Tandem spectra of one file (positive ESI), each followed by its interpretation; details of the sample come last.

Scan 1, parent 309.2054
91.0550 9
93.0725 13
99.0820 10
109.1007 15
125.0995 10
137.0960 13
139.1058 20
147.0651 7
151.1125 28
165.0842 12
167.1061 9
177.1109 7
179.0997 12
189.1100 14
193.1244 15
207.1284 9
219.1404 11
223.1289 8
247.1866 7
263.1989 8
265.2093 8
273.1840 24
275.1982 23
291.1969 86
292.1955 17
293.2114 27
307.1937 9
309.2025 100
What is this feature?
Ion formula C18H29O4+; adduct and structure open. Eluted at 5.1 min.
Peaks: m/z 91.0550 C7H7+; m/z 99.0820 C6H11O+; m/z 109.1007 C8H13+; m/z 137.0960 C9H13O+ loss of C9H16O3; m/z 147.0651 C6H11O4+ loss of C12H18; m/z 151.1125 C10H15O+ loss of C8H14O3; m/z 167.1061 C10H15O2+ loss of C8H14O2; m/z 193.1244 C12H17O2+ loss of C6H12O2; m/z 219.1404 C14H19O2+ loss of C4H10O2; m/z 263.1989 C17H27O2+ loss of CH2O2; m/z 273.1840 C18H25O2+ loss of 2 H2O; m/z 291.1969 C18H27O3+ loss of H2O; m/z 309.2025 precursor

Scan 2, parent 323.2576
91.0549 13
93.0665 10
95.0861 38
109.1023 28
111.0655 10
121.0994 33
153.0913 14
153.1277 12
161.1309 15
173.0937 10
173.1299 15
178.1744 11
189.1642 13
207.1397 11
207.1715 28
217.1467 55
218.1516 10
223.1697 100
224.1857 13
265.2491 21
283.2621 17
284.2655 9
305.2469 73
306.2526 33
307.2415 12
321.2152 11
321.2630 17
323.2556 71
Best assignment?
Ion formula C20H35O3+; adduct and structure open. Eluted at 6.5 min.
Peaks: m/z 91.0549 C7H7+; m/z 95.0861 C7H11+; m/z 109.1023 C8H13+; m/z 153.0913 C9H13O2+ loss of C11H22O; m/z 153.1277 C10H17O+ loss of C10H18O2; m/z 161.1309 C12H17+ loss of C8H18O3; m/z 189.1642 C14H21+ loss of C6H14O3; m/z 207.1397 C13H19O2+ loss of C7H16O; m/z 223.1697 C14H23O2+ loss of C6H12O; m/z 305.2469 C20H33O2+ loss of H2O; m/z 323.2556 precursor

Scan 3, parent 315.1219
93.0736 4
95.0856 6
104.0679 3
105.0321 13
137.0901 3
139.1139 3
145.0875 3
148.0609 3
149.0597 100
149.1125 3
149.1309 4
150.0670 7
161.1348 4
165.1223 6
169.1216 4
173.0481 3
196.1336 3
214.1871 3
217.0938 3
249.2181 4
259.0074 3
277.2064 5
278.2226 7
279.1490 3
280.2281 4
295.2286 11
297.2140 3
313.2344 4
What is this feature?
Ion C18H19O5+, likely [M+H]+ of C18H18O5; structure open. Eluted at 7.0 min.
Candidates for C18H18O5 [M+H]+, with the chance of each: Diethylene glycol dibenzoate, O=C(OCCOCCOC(=O)c1ccccc1)c1ccccc1 (0.34); not listed (0.66)
Peaks: m/z 95.0856 C7H11+; m/z 105.0321 C7H5O+; m/z 149.0597 C9H9O2+ loss of C9H10O3

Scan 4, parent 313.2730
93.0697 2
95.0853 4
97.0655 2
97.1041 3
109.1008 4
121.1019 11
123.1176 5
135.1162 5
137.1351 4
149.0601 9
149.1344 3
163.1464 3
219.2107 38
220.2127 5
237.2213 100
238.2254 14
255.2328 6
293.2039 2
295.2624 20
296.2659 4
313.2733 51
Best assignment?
Ion formula C19H37O3+; adduct and structure open. Likely class: Fatty Acyls. Eluted at 7.4 min.
Peaks: m/z 95.0853 C7H11+; m/z 121.1019 C9H13+ loss of C10H24O3; m/z 123.1176 C9H15+ loss of C10H22O3; m/z 135.1162 C10H15+ loss of C9H22O3; m/z 219.2107 C16H27+ loss of C3H10O3; m/z 237.2213 C16H29O+ loss of C3H8O2; m/z 255.2328 C16H31O2+ loss of C3H6O; m/z 295.2624 C19H35O2+ loss of H2O; m/z 313.2733 precursor

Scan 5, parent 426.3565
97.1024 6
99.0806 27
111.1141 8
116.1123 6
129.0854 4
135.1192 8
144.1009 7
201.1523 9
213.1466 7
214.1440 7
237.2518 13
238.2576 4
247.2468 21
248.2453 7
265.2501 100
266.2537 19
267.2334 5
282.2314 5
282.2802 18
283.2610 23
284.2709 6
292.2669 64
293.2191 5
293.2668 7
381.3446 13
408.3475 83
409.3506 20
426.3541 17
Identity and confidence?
Ion formula C25H48NO4+; adduct and structure open. Eluted at 7.6 min.
Peaks: m/z 97.1024 C7H13+; m/z 99.0806 C6H11O+; m/z 144.1009 C7H14NO2+; m/z 213.1466 C12H21O3+; m/z 214.1440 C11H20NO3+; m/z 265.2501 C18H33O+ loss of C7H15NO3; m/z 267.2334 C17H31O2+ loss of C8H17NO2; m/z 282.2802 C18H36NO+ loss of C7H12O3; m/z 283.2610 C18H35O2+ loss of C7H13NO2; m/z 292.2669 C19H34NO+ loss of C6H14O3; m/z 408.3475 C25H46NO3+ loss of H2O; m/z 426.3541 precursor

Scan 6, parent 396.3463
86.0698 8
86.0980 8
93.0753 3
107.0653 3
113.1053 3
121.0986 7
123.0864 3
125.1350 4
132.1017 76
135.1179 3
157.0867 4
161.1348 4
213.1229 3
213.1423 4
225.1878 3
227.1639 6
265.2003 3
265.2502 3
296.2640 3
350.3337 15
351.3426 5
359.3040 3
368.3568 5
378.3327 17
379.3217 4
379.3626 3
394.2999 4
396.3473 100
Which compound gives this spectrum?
Ion C24H46NO3+, likely [M+H]+ of C24H45NO3; structure open. Likely class: Carboxylic acids and derivatives. Eluted at 7.7 min.
Peaks: m/z 86.0980 C5H12N+; m/z 132.1017 C6H14NO2+; m/z 157.0867 C8H13O3+; m/z 227.1639 C13H23O3+ loss of C11H23N; m/z 265.2502 C18H33O+ loss of C6H13NO2; m/z 378.3327 C24H44NO2+ loss of H2O; m/z 379.3217 C24H43O3+ loss of NH3; m/z 396.3473 precursor

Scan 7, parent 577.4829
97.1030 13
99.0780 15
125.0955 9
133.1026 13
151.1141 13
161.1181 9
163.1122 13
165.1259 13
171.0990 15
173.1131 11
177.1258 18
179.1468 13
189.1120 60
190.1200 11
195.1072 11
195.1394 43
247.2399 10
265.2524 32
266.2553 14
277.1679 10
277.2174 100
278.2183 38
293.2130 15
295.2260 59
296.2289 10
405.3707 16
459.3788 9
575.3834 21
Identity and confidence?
Ion formula C36H65O5+; adduct and structure open. Eluted at 7.8 min.
Peaks: m/z 97.1030 C7H13+; m/z 125.0955 C8H13O+; m/z 133.1026 C10H13+; m/z 161.1181 C8H17O3+; m/z 163.1122 C11H15O+; m/z 165.1259 C11H17O+; m/z 177.1258 C12H17O+; m/z 189.1120 C9H17O4+; m/z 195.1394 C12H19O2+; m/z 247.2399 C18H31+; m/z 265.2524 C18H33O+; m/z 277.2174 C18H29O2+; m/z 293.2130 C18H29O3+; m/z 295.2260 C18H31O3+; m/z 405.3707 C27H49O2+ loss of C9H16O3; m/z 459.3788 C30H51O3+ loss of C6H14O2

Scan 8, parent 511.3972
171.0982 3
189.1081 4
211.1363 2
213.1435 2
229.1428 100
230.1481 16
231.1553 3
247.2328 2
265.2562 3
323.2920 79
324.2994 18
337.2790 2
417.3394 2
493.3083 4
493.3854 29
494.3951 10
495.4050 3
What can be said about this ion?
Ion C30H55O6+, likely [M+H]+ of C30H54O6; structure open. Eluted at 8.5 min.
Candidates for C30H54O6 [M+H]+, with the chance of each: CCCCCCCCC=CCCCCCCCC(=O)OCC(C)OC(=O)CCCCCCCC(=O)O (in silico) (0.05); CCCCCCCCC=CCCCCCCCC(=O)OCCCOC(=O)CCCCCCCC(=O)O (in silico) (0.05); CCCCCCCCC=CCCCCCCCC(=O)OC(C)COC(=O)CCCCCCCC(=O)O (in silico) (0.04); not listed (0.86)
Peaks: m/z 229.1428 C12H21O4+; m/z 323.2920 C21H39O2+ loss of C9H16O4; m/z 493.3854 C30H53O5+ loss of H2O

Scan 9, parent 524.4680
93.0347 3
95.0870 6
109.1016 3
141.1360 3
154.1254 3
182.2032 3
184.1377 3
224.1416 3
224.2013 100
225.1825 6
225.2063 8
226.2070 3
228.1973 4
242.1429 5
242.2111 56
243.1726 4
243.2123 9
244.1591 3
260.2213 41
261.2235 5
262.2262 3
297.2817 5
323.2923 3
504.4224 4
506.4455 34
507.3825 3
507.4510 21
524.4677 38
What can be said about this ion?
Ion formula C32H62NO4+; adduct and structure open. Eluted at 8.7 min.
Peaks: m/z 95.0870 C7H11+; m/z 224.2013 C14H26NO+; m/z 225.1825 C14H25O2+; m/z 228.1973 C13H26NO2+; m/z 242.2111 C14H28NO2+; m/z 243.1726 C17H23O+; m/z 260.2213 C14H30NO3+; m/z 297.2817 C19H37O2+; m/z 524.4677 precursor

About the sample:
Sample origin: Homo sapiens
Mass spectrometer: maXis
Sample: method: reverse phase C18, positive ESI, maXis II; extract: 80% methanol; clinical group: deceased; material: skin swab; treatment: decomposition of donor body outdoors
Project: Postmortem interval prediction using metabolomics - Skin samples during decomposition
